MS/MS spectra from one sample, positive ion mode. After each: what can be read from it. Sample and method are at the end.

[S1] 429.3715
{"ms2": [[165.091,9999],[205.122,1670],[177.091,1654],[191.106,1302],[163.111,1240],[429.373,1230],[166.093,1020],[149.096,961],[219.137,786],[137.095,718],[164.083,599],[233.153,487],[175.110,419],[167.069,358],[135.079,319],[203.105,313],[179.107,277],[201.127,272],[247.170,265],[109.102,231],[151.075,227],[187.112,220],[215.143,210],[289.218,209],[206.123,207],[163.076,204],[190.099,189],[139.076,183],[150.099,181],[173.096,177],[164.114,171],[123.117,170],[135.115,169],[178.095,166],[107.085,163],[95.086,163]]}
Ion formula C29H49O2+; adduct and structure open. Likely class: Prenol lipids. Retention time: 10.3 min.
Peak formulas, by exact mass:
137.095 C9H13O+
149.096 C10H13O+
163.111 C11H15O+
165.091 C10H13O2+
175.110 C12H15O+
177.091 C11H13O2+
191.106 C12H15O2+
205.122 C13H17O2+
219.137 C14H19O2+
233.153 C15H21O2+
429.373 C29H49O2+ (precursor)
Possible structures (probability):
12% Cc1c(C)c2c(c(C)c1O)C=CC(C)(CCCC(C)CCCC(C)CCCC(C)C)O2 as [M+H]+
9% Tocopherylquinone, CC1=C(C)C(=O)C(CCC(C)(O)CCCC(C)CCCC(C)CCCC(C)C)=C(C)C1=O as [M+H-H2O]+
4% Cc1c(C)c2c(c(C)c1O)CCC(C)(CCCC(C)CCCC(C)CCCC(C)(C)O)O2 as [M+H-H2O]+
3% 13-hydroxy-alpha-tocopherol, Cc1c(C)c2c(c(C)c1O)CCC(C)(CCCC(C)CCCC(C)CCCC(C)CO)O2 as [M+H-H2O]+
72% none of these

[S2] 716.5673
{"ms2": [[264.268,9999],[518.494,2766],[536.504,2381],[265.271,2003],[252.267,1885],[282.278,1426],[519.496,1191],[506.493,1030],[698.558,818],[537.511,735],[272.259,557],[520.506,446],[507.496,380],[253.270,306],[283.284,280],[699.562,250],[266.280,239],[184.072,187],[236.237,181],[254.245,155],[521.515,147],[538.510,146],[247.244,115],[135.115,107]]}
Ion C40H78NO9+, likely [M+H]+ of C40H77NO9; structure open. Likely class: Sphingolipids. Retention time: 9.8 min.
Peak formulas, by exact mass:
252.267 C17H34N+
264.268 C18H34N+
272.259 C16H34NO2+
282.278 C18H36NO+
506.493 C33H64NO2+
518.494 C34H64NO2+
520.506 C34H66NO2+
536.504 C34H66NO3+
698.558 C40H76NO8+ (H2O lost)

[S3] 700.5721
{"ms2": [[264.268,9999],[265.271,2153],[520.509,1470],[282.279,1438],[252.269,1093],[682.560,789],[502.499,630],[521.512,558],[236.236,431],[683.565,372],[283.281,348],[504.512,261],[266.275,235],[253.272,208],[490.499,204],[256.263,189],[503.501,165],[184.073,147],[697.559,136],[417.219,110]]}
Fragments are those of a hexosylceramide. Mass fits HexCer 18:1;O2/16:0, C40H77NO8, as [M+H]+. Double-bond positions are not determined. Retention time: 10.0 min.
Peak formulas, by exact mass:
236.236 C16H30N+
252.269 C17H34N+
264.268 C18H34N+
282.279 C18H36NO+
502.499 C34H64NO+
520.509 C34H66NO2+
682.560 C40H76NO7+ (H2O lost)

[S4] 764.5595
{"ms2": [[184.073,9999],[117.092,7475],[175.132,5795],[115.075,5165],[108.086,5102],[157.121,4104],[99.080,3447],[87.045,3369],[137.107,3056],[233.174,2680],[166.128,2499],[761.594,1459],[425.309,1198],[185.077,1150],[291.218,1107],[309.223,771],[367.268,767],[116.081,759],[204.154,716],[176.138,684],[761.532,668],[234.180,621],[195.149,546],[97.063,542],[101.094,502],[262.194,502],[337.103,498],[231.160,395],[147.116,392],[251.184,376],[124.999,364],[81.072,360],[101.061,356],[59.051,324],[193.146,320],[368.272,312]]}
[M+H]+ of PC O-36:6, C44H78NO7P (rule-based lipid annotation). Sum composition; the individual chains are not resolved. Retention time: 9.6 min.
Peak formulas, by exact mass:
87.045 C4H7O2+
97.063 C6H9O+
99.080 C6H11O+
115.075 C6H11O2+
117.092 C6H13O2+
157.121 C9H17O2+
175.132 C9H19O3+
184.073 C5H15NO4P+
233.174 C12H25O4+
309.223 C22H29O+

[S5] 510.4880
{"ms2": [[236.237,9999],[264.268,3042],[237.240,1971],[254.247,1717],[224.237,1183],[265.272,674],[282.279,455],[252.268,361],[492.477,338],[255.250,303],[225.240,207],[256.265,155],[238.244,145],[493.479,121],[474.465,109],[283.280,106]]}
Cer 32:1;O2, C32H63NO3, [M+H]+; ceramide by its class-specific fragments. Retention time: 10.3 min.
Peak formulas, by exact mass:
224.237 C15H30N+
236.237 C16H30N+
254.247 C16H32NO+
264.268 C18H34N+
282.279 C18H36NO+

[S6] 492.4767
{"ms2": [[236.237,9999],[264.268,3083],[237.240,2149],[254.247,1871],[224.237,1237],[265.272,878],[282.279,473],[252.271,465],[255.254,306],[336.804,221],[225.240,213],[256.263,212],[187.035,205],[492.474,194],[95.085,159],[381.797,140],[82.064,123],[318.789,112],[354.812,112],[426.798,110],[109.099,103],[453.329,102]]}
Lipid: Cer 32:1;O2 (C32H63NO3, [M+H-H2O]+). Only the total of carbons and double bonds is known. Retention time: 10.3 min.
Peak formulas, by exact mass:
224.237 C15H30N+
236.237 C16H30N+
252.271 C17H34N+
254.247 C16H32NO+
264.268 C18H34N+
282.279 C18H36NO+
492.474 C32H62NO2+ (precursor)

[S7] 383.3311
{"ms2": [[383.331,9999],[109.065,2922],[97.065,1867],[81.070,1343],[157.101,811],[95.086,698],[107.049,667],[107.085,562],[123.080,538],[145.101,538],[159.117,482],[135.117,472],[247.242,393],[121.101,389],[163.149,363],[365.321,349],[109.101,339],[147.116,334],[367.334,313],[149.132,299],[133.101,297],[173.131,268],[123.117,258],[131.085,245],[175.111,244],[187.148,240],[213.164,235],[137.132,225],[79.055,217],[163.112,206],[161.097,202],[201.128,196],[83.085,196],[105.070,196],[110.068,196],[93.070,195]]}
Ion formula C27H43O+; adduct and structure open. Likely class: Steroids and steroid derivatives. Retention time: 10.3 min.
Peak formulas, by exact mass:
79.055 C6H7+
81.070 C6H9+
83.085 C6H11+
93.070 C7H9+
95.086 C7H11+
97.065 C6H9O+
105.070 C8H9+
107.049 C7H7O+
107.085 C8H11+
109.065 C7H9O+
109.101 C8H13+
121.101 C9H13+
123.080 C8H11O+
123.117 C9H15+
131.085 C10H11+
133.101 C10H13+
135.117 C10H15+
137.132 C10H17+
145.101 C11H13+
147.116 C11H15+
149.132 C11H17+
157.101 C12H13+
159.117 C12H15+
161.097 C11H13O+
163.112 C11H15O+
163.149 C12H19+
173.131 C13H17+
175.111 C12H15O+
187.148 C14H19+
201.128 C14H17O+
213.164 C16H21+
247.242 C18H31+
365.321 C27H41+ (H2O lost)
383.331 C27H43O+ (precursor)
Possible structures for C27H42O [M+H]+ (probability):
30% CC(C)=CCCC(C)C1CCC2C3CC=C4CC(=O)CCC4(C)C3CCC12C
6% CCC(C)C=CC(C)C1CCC2C3CCC4=CC(=O)CCC4(C)C3CCC12C
64% none of these

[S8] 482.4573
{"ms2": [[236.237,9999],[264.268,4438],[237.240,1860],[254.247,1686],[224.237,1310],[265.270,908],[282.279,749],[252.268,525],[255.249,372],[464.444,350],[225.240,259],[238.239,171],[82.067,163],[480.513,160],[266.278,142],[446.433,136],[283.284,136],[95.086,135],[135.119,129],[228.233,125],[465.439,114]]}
Level 3: Cer 30:1;O2 | C30H59NO3 | [M+H]+. Sum composition; the individual chains are not resolved. Retention time: 9.7 min.
Peak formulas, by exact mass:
224.237 C15H30N+
236.237 C16H30N+
252.268 C17H34N+
254.247 C16H32NO+
264.268 C18H34N+
282.279 C18H36NO+

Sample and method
Organism: Homo sapiens
Mass spectrometer: maXis
Preparation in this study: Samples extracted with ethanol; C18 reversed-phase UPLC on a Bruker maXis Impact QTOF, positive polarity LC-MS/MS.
Method: C18 RP-UPLC maXis Impact positive mode
Clinical group: healthy late preterm infant
Material: feces
